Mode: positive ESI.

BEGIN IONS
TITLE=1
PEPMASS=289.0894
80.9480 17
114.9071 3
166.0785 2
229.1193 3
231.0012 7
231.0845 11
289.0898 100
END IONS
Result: Not annotated. Retention 316 s.

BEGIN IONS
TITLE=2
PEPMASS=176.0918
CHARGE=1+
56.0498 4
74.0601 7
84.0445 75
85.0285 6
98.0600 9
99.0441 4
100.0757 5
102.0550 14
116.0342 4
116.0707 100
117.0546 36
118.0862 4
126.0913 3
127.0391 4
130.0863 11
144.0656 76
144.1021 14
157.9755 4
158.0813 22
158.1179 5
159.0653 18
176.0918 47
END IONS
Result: Level 3: related to the [M+H]+ ion of Glutamic acid gamma methyl ester, COC(=O)CCC(N)C(=O)O, with +CH2 (+14.0157 Da). (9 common, 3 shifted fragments) Likely C7H13NO4, observed as [M+H]+. Most simply one more CH2 (methylated form or homolog), position undetermined. The scaffold is a hypothesis. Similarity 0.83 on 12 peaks. Retention 318 s.
Assigned peaks: m/z 176.0918 precursor; m/z 159.0653 C7H11O4+; m/z 158.0813 C7H12NO3+; m/z 144.0656 C6H10NO3+; m/z 130.0863 C6H12NO2+; m/z 127.0391 C6H7O3+; m/z 117.0546 C5H9O3+; m/z 116.0707 C5H10NO2+; m/z 102.0550 C4H8NO2+; m/z 99.0441 C5H7O2+; m/z 98.0600 C5H8NO+; m/z 85.0285 C4H5O2+; m/z 84.0445 C4H6NO+; m/z 56.0498 C3H6N+

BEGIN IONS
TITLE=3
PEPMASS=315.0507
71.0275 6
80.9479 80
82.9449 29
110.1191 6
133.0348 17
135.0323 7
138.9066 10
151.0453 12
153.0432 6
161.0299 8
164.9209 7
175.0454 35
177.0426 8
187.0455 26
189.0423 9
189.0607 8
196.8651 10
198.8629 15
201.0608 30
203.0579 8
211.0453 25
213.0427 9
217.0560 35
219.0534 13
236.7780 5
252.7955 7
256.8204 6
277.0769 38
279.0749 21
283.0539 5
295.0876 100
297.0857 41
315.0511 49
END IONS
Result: No annotation. Retention 312 s.

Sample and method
Source given for the study: environmental samples
Extract: PPL solid-phase extraction
Material: algae extract 45% in marine DOM
Method: laboratory 24
Title: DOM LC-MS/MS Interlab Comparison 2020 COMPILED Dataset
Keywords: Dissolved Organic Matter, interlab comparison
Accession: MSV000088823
